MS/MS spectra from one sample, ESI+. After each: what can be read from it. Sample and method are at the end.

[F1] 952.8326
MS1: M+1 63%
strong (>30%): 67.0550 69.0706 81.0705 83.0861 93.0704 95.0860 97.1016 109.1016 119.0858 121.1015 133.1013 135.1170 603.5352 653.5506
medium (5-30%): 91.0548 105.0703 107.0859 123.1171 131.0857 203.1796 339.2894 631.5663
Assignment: Level 3: TG 58:6 | C61H106O6 | [M+NH4]+. RT = 21.1 min CE 27.5.
Peak assignments: 631.5663 = C41H75O4+; 603.5352 = C39H71O4+; 203.1796 = C15H23+; 133.1013 = C10H13+; 131.0857 = C10H11+; 123.1171 = C9H15+; 119.0858 = C9H11+; 109.1016 = C8H13+; 107.0859 = C8H11+; 105.0703 = C8H9+; 97.1016 = C7H13+; 95.0860 = C7H11+; 93.0704 = C7H9+; 91.0548 = C7H7+; 83.0861 = C6H11+; 81.0705 = C6H9+; 69.0706 = C5H9+; 67.0550 = C5H7+

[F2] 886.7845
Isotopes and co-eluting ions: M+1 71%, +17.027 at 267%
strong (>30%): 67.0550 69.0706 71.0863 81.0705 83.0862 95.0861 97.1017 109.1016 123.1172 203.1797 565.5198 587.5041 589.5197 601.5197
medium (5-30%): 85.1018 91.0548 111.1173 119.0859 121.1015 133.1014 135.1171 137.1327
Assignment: Level 3: TG 53:4 | C56H100O6 | [M+NH4]+. Sum composition; the individual chains are not resolved. RT = 21.1 min CE 27.5.
Peak assignments: 601.5197 = C39H69O4+; 589.5197 = C38H69O4+; 587.5041 = C38H67O4+; 565.5198 = C36H69O4+; 203.1797 = C15H23+; 137.1327 = C10H17+; 133.1014 = C10H13+; 123.1172 = C9H15+; 119.0859 = C9H11+; 111.1173 = C8H15+; 109.1016 = C8H13+; 97.1017 = C7H13+; 95.0861 = C7H11+; 91.0548 = C7H7+; 85.1018 = C6H13+; 83.0862 = C6H11+; 81.0705 = C6H9+; 71.0863 = C5H11+; 69.0706 = C5H9+; 67.0550 = C5H7+

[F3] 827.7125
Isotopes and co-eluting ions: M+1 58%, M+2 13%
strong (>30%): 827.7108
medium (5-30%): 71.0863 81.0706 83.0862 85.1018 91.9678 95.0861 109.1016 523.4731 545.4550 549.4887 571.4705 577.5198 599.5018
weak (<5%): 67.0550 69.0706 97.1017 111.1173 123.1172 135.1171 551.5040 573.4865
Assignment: Likely formula C51H96O6 ([M+Na]+, ion C51H96NaO6+). RT = 21.1 min CE 27.5.
Peak assignments: 827.7108 = C51H96NaO6+ (precursor); 599.5018 = C37H68NaO4+; 573.4865 = C35H66NaO4+; 571.4705 = C35H64NaO4+; 545.4550 = C33H62NaO4+; 123.1172 = C9H15+; 111.1173 = C8H15+; 109.1016 = C8H13+; 97.1017 = C7H13+; 95.0861 = C7H11+; 85.1018 = C6H13+; 83.0862 = C6H11+; 81.0706 = C6H9+; 71.0863 = C5H11+; 69.0706 = C5H9+; 67.0550 = C5H7+

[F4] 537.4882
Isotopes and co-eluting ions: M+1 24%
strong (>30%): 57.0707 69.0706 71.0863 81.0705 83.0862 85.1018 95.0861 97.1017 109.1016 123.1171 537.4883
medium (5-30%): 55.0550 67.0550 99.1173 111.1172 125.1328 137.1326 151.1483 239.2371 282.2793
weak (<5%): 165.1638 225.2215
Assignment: Ion formula probably C34H65O4+. RT = 21.1 min CE 27.5.
Peak assignments: 537.4883 = C34H65O4+ (precursor); 239.2371 = C16H31O+; 151.1483 = C11H19+; 137.1326 = C10H17+; 125.1328 = C9H17+; 123.1171 = C9H15+; 111.1172 = C8H15+; 109.1016 = C8H13+; 99.1173 = C7H15+; 97.1017 = C7H13+; 95.0861 = C7H11+; 85.1018 = C6H13+; 83.0862 = C6H11+; 81.0705 = C6H9+; 71.0863 = C5H11+; 69.0706 = C5H9+; 67.0550 = C5H7+; 57.0707 = C4H9+; 55.0550 = C4H7+

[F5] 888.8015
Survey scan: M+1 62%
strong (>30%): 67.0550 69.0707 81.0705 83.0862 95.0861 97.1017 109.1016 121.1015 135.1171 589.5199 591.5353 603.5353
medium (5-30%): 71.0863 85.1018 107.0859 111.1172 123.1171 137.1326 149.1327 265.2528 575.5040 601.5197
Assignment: Lipid: TG 53:3 (C56H102O6, [M+NH4]+). Only the total of carbons and double bonds is known. RT = 21.1 min CE 27.5.
Peak assignments: 603.5353 = C39H71O4+; 601.5197 = C39H69O4+; 591.5353 = C38H71O4+; 589.5199 = C38H69O4+; 575.5040 = C37H67O4+; 265.2528 = C18H33O+; 149.1327 = C11H17+; 137.1326 = C10H17+; 123.1171 = C9H15+; 111.1172 = C8H15+; 109.1016 = C8H13+; 107.0859 = C8H11+; 97.1017 = C7H13+; 95.0861 = C7H11+; 85.1018 = C6H13+; 83.0862 = C6H11+; 81.0705 = C6H9+; 71.0863 = C5H11+; 69.0707 = C5H9+; 67.0550 = C5H7+

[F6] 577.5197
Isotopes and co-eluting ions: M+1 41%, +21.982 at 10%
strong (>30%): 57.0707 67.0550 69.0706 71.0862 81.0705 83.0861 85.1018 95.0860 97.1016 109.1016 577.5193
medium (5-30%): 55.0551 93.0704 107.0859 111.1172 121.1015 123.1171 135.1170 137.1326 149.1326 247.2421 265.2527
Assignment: Ion formula C37H69O4+; adduct and structure open. RT = 21.2 min CE 27.5.
Peak assignments: 577.5193 = C37H69O4+ (precursor); 265.2527 = C18H33O+; 247.2421 = C18H31+; 149.1326 = C11H17+; 137.1326 = C10H17+; 123.1171 = C9H15+; 111.1172 = C8H15+; 109.1016 = C8H13+; 107.0859 = C8H11+; 97.1016 = C7H13+; 95.0860 = C7H11+; 93.0704 = C7H9+; 85.1018 = C6H13+; 83.0861 = C6H11+; 81.0705 = C6H9+; 71.0862 = C5H11+; 69.0706 = C5H9+; 67.0550 = C5H7+; 57.0707 = C4H9+; 55.0551 = C4H7+

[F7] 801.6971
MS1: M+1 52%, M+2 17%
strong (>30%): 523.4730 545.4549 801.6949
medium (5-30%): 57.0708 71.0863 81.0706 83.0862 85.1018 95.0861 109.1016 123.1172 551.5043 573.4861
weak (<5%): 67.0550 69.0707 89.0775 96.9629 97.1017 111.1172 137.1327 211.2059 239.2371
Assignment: Ion formula probably C49H94NaO6+. RT = 21.2 min CE 27.5.
Peak assignments: 801.6949 = C49H94NaO6+ (precursor); 573.4861 = C35H66NaO4+; 545.4549 = C33H62NaO4+; 239.2371 = C16H31O+; 211.2059 = C14H27O+; 137.1327 = C10H17+; 123.1172 = C9H15+; 111.1172 = C8H15+; 109.1016 = C8H13+; 97.1017 = C7H13+; 95.0861 = C7H11+; 85.1018 = C6H13+; 83.0862 = C6H11+; 81.0706 = C6H9+; 71.0863 = C5H11+; 69.0707 = C5H9+; 67.0550 = C5H7+; 57.0708 = C4H9+

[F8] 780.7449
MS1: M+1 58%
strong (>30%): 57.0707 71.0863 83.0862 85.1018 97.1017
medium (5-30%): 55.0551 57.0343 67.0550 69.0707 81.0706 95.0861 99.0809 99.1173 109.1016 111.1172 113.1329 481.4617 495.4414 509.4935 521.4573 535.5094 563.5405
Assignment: Likely formula C49H94O5 ([M+NH4]+, ion C49H98NO5+). RT = 21.1 min CE 27.5.
Peak assignments: 563.5405 = C37H71O3+; 535.5094 = C35H67O3+; 509.4935 = C33H65O3+; 495.4414 = C31H59O4+; 113.1329 = C8H17+; 111.1172 = C8H15+; 109.1016 = C8H13+; 99.1173 = C7H15+; 99.0809 = C6H11O+; 97.1017 = C7H13+; 95.0861 = C7H11+; 85.1018 = C6H13+; 83.0862 = C6H11+; 81.0706 = C6H9+; 71.0863 = C5H11+; 69.0707 = C5H9+; 67.0550 = C5H7+; 57.0707 = C4H9+; 57.0343 = C3H5O+; 55.0551 = C4H7+

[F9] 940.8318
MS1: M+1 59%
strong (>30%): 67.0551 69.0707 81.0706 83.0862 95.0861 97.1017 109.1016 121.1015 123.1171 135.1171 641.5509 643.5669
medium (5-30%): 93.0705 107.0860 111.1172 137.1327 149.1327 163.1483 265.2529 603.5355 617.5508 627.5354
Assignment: Level 3: TG 57:5 | C60H106O6 | [M+NH4]+. Sum composition; the individual chains are not resolved. RT = 21.1 min CE 27.5.
Peak assignments: 643.5669 = C42H75O4+; 641.5509 = C42H73O4+; 627.5354 = C41H71O4+; 617.5508 = C40H73O4+; 603.5355 = C39H71O4+; 265.2529 = C18H33O+; 163.1483 = C12H19+; 149.1327 = C11H17+; 137.1327 = C10H17+; 123.1171 = C9H15+; 111.1172 = C8H15+; 109.1016 = C8H13+; 107.0860 = C8H11+; 97.1017 = C7H13+; 95.0861 = C7H11+; 93.0705 = C7H9+; 83.0862 = C6H11+; 81.0706 = C6H9+; 69.0707 = C5H9+; 67.0551 = C5H7+

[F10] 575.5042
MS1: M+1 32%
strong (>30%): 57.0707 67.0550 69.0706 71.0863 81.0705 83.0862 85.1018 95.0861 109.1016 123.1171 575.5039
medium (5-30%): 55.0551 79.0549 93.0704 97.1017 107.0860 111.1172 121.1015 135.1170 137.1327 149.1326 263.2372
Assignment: Ion formula C37H67O4+; adduct and structure open. Class: Glycerolipids. RT = 21.2 min CE 27.5.
Peak assignments: 575.5039 = C37H67O4+ (precursor); 263.2372 = C18H31O+; 149.1326 = C11H17+; 137.1327 = C10H17+; 123.1171 = C9H15+; 111.1172 = C8H15+; 109.1016 = C8H13+; 107.0860 = C8H11+; 97.1017 = C7H13+; 95.0861 = C7H11+; 93.0704 = C7H9+; 85.1018 = C6H13+; 83.0862 = C6H11+; 81.0705 = C6H9+; 79.0549 = C6H7+; 71.0863 = C5H11+; 69.0706 = C5H9+; 67.0550 = C5H7+; 57.0707 = C4H9+; 55.0551 = C4H7+

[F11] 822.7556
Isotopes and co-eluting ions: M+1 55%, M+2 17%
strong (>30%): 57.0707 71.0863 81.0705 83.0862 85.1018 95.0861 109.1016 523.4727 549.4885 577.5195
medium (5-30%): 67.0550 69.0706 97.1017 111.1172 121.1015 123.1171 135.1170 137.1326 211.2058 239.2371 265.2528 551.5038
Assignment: [M+NH4]+ of TG 48:1, C51H96O6 (rule-based lipid annotation). RT = 21.0 min CE 27.5.
Peak assignments: 577.5195 = C37H69O4+; 551.5038 = C35H67O4+; 549.4885 = C35H65O4+; 523.4727 = C33H63O4+; 265.2528 = C18H33O+; 239.2371 = C16H31O+; 211.2058 = C14H27O+; 137.1326 = C10H17+; 123.1171 = C9H15+; 111.1172 = C8H15+; 109.1016 = C8H13+; 97.1017 = C7H13+; 95.0861 = C7H11+; 85.1018 = C6H13+; 83.0862 = C6H11+; 81.0705 = C6H9+; 71.0863 = C5H11+; 69.0706 = C5H9+; 67.0550 = C5H7+; 57.0707 = C4H9+

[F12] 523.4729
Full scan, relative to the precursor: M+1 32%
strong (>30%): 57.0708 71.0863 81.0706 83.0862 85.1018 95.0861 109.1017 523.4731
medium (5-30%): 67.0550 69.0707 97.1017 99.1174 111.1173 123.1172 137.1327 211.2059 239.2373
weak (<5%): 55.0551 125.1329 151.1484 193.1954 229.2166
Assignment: Likely formula C33H64O5 ([M+H-H2O]+, ion C33H63O4+). Class: Glycerolipids. RT = 21.1 min CE 27.5.
Peak assignments: 523.4731 = C33H63O4+ (precursor); 239.2373 = C16H31O+; 211.2059 = C14H27O+; 151.1484 = C11H19+; 137.1327 = C10H17+; 123.1172 = C9H15+; 111.1173 = C8H15+; 109.1017 = C8H13+; 99.1174 = C7H15+; 97.1017 = C7H13+; 95.0861 = C7H11+; 85.1018 = C6H13+; 83.0862 = C6H11+; 81.0706 = C6H9+; 71.0863 = C5H11+; 69.0707 = C5H9+; 67.0550 = C5H7+; 57.0708 = C4H9+; 55.0551 = C4H7+

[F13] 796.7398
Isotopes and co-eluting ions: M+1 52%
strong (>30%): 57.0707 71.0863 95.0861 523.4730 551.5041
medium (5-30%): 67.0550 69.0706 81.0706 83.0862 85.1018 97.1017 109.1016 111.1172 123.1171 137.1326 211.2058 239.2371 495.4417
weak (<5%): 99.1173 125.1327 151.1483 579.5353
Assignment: Level 3: TG 46:0 | C49H94O6 | [M+NH4]+. RT = 21.1 min CE 27.5.
Peak assignments: 551.5041 = C35H67O4+; 523.4730 = C33H63O4+; 495.4417 = C31H59O4+; 239.2371 = C16H31O+; 211.2058 = C14H27O+; 137.1326 = C10H17+; 123.1171 = C9H15+; 111.1172 = C8H15+; 109.1016 = C8H13+; 97.1017 = C7H13+; 95.0861 = C7H11+; 85.1018 = C6H13+; 83.0862 = C6H11+; 81.0706 = C6H9+; 71.0863 = C5H11+; 69.0706 = C5H9+; 67.0550 = C5H7+; 57.0707 = C4H9+

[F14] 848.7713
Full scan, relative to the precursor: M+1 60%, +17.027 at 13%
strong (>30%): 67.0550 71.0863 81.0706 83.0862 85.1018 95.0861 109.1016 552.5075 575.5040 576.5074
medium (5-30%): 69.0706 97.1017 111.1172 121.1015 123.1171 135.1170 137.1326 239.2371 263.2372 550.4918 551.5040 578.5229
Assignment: [M+NH4]+ of TG 50:2, C53H98O6 (rule-based lipid annotation). Only the total of carbons and double bonds is known. RT = 21.1 min CE 27.5.
Peak assignments: 575.5040 = C37H67O4+; 551.5040 = C35H67O4+; 263.2372 = C18H31O+; 239.2371 = C16H31O+; 137.1326 = C10H17+; 123.1171 = C9H15+; 111.1172 = C8H15+; 109.1016 = C8H13+; 97.1017 = C7H13+; 95.0861 = C7H11+; 85.1018 = C6H13+; 83.0862 = C6H11+; 81.0706 = C6H9+; 71.0863 = C5H11+; 69.0706 = C5H9+; 67.0550 = C5H7+

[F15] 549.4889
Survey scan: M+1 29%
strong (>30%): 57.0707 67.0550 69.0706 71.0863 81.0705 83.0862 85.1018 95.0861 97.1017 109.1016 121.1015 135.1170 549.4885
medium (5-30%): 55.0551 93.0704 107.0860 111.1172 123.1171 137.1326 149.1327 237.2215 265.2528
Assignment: Likely formula C35H66O5 ([M+H-H2O]+, ion C35H65O4+). RT = 21.1 min CE 27.5.
Peak assignments: 549.4885 = C35H65O4+ (precursor); 265.2528 = C18H33O+; 237.2215 = C16H29O+; 149.1327 = C11H17+; 137.1326 = C10H17+; 123.1171 = C9H15+; 111.1172 = C8H15+; 109.1016 = C8H13+; 107.0860 = C8H11+; 97.1017 = C7H13+; 95.0861 = C7H11+; 93.0704 = C7H9+; 85.1018 = C6H13+; 83.0862 = C6H11+; 81.0705 = C6H9+; 71.0863 = C5H11+; 69.0706 = C5H9+; 67.0550 = C5H7+; 57.0707 = C4H9+; 55.0551 = C4H7+

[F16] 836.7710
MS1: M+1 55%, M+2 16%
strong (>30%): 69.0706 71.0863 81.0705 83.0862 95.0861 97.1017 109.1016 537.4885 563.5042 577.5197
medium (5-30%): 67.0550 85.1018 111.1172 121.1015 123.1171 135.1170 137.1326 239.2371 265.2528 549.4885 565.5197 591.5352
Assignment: triacylglycerol; TG 49:1; C52H98O6; [M+NH4]+. Only the total of carbons and double bonds is known. RT = 21.0 min CE 27.5.
Peak assignments: 591.5352 = C38H71O4+; 577.5197 = C37H69O4+; 565.5197 = C36H69O4+; 563.5042 = C36H67O4+; 549.4885 = C35H65O4+; 537.4885 = C34H65O4+; 265.2528 = C18H33O+; 239.2371 = C16H31O+; 137.1326 = C10H17+; 123.1171 = C9H15+; 111.1172 = C8H15+; 109.1016 = C8H13+; 97.1017 = C7H13+; 95.0861 = C7H11+; 85.1018 = C6H13+; 83.0862 = C6H11+; 81.0705 = C6H9+; 71.0863 = C5H11+; 69.0706 = C5H9+; 67.0550 = C5H7+

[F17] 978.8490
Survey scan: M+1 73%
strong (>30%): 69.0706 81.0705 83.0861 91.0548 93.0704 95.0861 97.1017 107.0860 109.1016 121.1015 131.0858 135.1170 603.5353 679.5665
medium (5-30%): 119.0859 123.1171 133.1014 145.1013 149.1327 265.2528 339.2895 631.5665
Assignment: [M+NH4]+ of TG 60:7, C63H108O6 (rule-based lipid annotation). RT = 21.1 min CE 27.5.
Peak assignments: 679.5665 = C45H75O4+; 631.5665 = C41H75O4+; 603.5353 = C39H71O4+; 265.2528 = C18H33O+; 149.1327 = C11H17+; 145.1013 = C11H13+; 133.1014 = C10H13+; 131.0858 = C10H11+; 123.1171 = C9H15+; 119.0859 = C9H11+; 109.1016 = C8H13+; 107.0860 = C8H11+; 97.1017 = C7H13+; 95.0861 = C7H11+; 93.0704 = C7H9+; 91.0548 = C7H7+; 83.0861 = C6H11+; 81.0705 = C6H9+; 69.0706 = C5H9+

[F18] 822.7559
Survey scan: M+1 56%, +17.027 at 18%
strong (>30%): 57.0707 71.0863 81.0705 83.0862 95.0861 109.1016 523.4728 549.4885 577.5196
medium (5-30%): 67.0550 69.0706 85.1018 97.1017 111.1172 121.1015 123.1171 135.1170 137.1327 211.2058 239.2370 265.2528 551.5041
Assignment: Lipid: TG 48:1 (C51H96O6, [M+NH4]+). Sum composition; the individual chains are not resolved. RT = 21.2 min CE 27.5.
Peak assignments: 577.5196 = C37H69O4+; 551.5041 = C35H67O4+; 549.4885 = C35H65O4+; 523.4728 = C33H63O4+; 265.2528 = C18H33O+; 239.2370 = C16H31O+; 211.2058 = C14H27O+; 137.1327 = C10H17+; 123.1171 = C9H15+; 111.1172 = C8H15+; 109.1016 = C8H13+; 97.1017 = C7H13+; 95.0861 = C7H11+; 85.1018 = C6H13+; 83.0862 = C6H11+; 81.0705 = C6H9+; 71.0863 = C5H11+; 69.0706 = C5H9+; 67.0550 = C5H7+; 57.0707 = C4H9+

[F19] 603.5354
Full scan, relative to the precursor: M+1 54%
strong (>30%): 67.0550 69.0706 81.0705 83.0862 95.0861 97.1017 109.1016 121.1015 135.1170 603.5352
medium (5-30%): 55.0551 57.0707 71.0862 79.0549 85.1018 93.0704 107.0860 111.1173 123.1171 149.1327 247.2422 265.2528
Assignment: Ion formula C39H71O4+; adduct and structure open. RT = 21.1 min CE 27.5.
Peak assignments: 603.5352 = C39H71O4+ (precursor); 265.2528 = C18H33O+; 247.2422 = C18H31+; 149.1327 = C11H17+; 123.1171 = C9H15+; 111.1173 = C8H15+; 109.1016 = C8H13+; 107.0860 = C8H11+; 97.1017 = C7H13+; 95.0861 = C7H11+; 93.0704 = C7H9+; 85.1018 = C6H13+; 83.0862 = C6H11+; 81.0705 = C6H9+; 79.0549 = C6H7+; 71.0862 = C5H11+; 69.0706 = C5H9+; 67.0550 = C5H7+; 57.0707 = C4H9+; 55.0551 = C4H7+

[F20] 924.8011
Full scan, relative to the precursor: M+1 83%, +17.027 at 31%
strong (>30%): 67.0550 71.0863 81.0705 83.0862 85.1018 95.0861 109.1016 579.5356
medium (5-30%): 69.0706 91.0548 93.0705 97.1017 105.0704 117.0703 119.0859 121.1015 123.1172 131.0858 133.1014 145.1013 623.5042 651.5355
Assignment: Lipid: TG 56:6 (C59H102O6, [M+NH4]+). Sum composition; the individual chains are not resolved. RT = 21.1 min CE 27.5.
Peak assignments: 651.5355 = C43H71O4+; 623.5042 = C41H67O4+; 579.5356 = C37H71O4+; 145.1013 = C11H13+; 133.1014 = C10H13+; 131.0858 = C10H11+; 123.1172 = C9H15+; 119.0859 = C9H11+; 117.0703 = C9H9+; 109.1016 = C8H13+; 105.0704 = C8H9+; 97.1017 = C7H13+; 95.0861 = C7H11+; 93.0705 = C7H9+; 91.0548 = C7H7+; 85.1018 = C6H13+; 83.0862 = C6H11+; 81.0705 = C6H9+; 71.0863 = C5H11+; 69.0706 = C5H9+; 67.0550 = C5H7+

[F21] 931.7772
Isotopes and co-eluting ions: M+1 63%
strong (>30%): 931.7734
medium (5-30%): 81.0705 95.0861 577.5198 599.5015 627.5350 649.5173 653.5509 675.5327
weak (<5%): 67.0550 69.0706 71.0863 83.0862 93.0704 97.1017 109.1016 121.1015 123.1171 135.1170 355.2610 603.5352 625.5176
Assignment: Likely formula C59H104O6 ([M+Na]+, ion C59H104NaO6+). RT = 21.0 min CE 27.5.
Peak assignments: 931.7734 = C59H104NaO6+ (precursor); 675.5327 = C43H72NaO4+; 649.5173 = C41H70NaO4+; 625.5176 = C39H70NaO4+; 599.5015 = C37H68NaO4+; 355.2610 = C22H36NaO2+; 123.1171 = C9H15+; 109.1016 = C8H13+; 97.1017 = C7H13+; 95.0861 = C7H11+; 93.0704 = C7H9+; 83.0862 = C6H11+; 81.0705 = C6H9+; 71.0863 = C5H11+; 69.0706 = C5H9+; 67.0550 = C5H7+

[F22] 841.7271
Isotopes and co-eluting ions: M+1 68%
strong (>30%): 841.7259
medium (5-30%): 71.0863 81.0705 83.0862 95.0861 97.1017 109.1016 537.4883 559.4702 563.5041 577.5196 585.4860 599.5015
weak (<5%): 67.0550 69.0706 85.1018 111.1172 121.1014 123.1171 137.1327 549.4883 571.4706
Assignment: Likely formula C52H98O6 ([M+Na]+, ion C52H98NaO6+). Class: Glycerolipids. RT = 21.1 min CE 27.5.
Peak assignments: 841.7259 = C52H98NaO6+ (precursor); 599.5015 = C37H68NaO4+; 585.4860 = C36H66NaO4+; 571.4706 = C35H64NaO4+; 559.4702 = C34H64NaO4+; 137.1327 = C10H17+; 123.1171 = C9H15+; 111.1172 = C8H15+; 109.1016 = C8H13+; 97.1017 = C7H13+; 95.0861 = C7H11+; 85.1018 = C6H13+; 83.0862 = C6H11+; 81.0705 = C6H9+; 71.0863 = C5H11+; 69.0706 = C5H9+; 67.0550 = C5H7+

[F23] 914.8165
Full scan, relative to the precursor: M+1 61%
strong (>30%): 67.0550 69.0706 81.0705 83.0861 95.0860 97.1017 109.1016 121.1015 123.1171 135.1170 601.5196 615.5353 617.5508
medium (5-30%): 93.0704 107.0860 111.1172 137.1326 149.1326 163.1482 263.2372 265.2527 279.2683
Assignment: Level 3: TG 55:4 | C58H104O6 | [M+NH4]+. RT = 21.0 min CE 27.5.
Peak assignments: 617.5508 = C40H73O4+; 615.5353 = C40H71O4+; 601.5196 = C39H69O4+; 265.2527 = C18H33O+; 263.2372 = C18H31O+; 163.1482 = C12H19+; 149.1326 = C11H17+; 137.1326 = C10H17+; 123.1171 = C9H15+; 111.1172 = C8H15+; 109.1016 = C8H13+; 107.0860 = C8H11+; 97.1017 = C7H13+; 95.0860 = C7H11+; 93.0704 = C7H9+; 83.0861 = C6H11+; 81.0705 = C6H9+; 69.0706 = C5H9+; 67.0550 = C5H7+

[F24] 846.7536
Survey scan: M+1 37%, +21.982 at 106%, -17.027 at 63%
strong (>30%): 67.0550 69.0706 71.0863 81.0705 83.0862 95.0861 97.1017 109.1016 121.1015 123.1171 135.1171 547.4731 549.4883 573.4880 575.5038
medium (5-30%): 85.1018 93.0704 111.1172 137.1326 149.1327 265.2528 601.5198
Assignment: Lipid: TG 50:3 (C53H96O6, [M+NH4]+). RT = 21.0 min CE 27.5.
Peak assignments: 601.5198 = C39H69O4+; 575.5038 = C37H67O4+; 573.4880 = C37H65O4+; 549.4883 = C35H65O4+; 547.4731 = C35H63O4+; 265.2528 = C18H33O+; 149.1327 = C11H17+; 137.1326 = C10H17+; 123.1171 = C9H15+; 111.1172 = C8H15+; 109.1016 = C8H13+; 97.1017 = C7H13+; 95.0861 = C7H11+; 93.0704 = C7H9+; 85.1018 = C6H13+; 83.0862 = C6H11+; 81.0705 = C6H9+; 71.0863 = C5H11+; 69.0706 = C5H9+; 67.0550 = C5H7+

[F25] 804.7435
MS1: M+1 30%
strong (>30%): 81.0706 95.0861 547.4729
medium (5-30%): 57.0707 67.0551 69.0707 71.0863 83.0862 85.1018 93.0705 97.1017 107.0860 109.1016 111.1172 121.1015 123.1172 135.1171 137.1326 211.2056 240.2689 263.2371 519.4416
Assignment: Ion formula probably C51H98NO5+. RT = 21.0 min CE 27.5.
Peak assignments: 547.4729 = C35H63O4+; 519.4416 = C33H59O4+; 263.2371 = C18H31O+; 240.2689 = C16H34N+; 211.2056 = C14H27O+; 137.1326 = C10H17+; 123.1172 = C9H15+; 111.1172 = C8H15+; 109.1016 = C8H13+; 107.0860 = C8H11+; 97.1017 = C7H13+; 95.0861 = C7H11+; 93.0705 = C7H9+; 85.1018 = C6H13+; 83.0862 = C6H11+; 81.0706 = C6H9+; 71.0863 = C5H11+; 69.0707 = C5H9+; 67.0551 = C5H7+; 57.0707 = C4H9+

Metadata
Source: Homo sapiens
MS platform: Thermo Q Exactive Orbitrap
Study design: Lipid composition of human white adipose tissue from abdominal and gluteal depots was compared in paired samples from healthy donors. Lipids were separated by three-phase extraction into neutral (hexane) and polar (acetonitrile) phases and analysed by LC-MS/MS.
Clinical group: healthy
Extract: hexane phase (neutral lipids)
Material: adipose tissue
Sample metadata: extraction phase: HEX; sample source: Abdominal WAT
Title: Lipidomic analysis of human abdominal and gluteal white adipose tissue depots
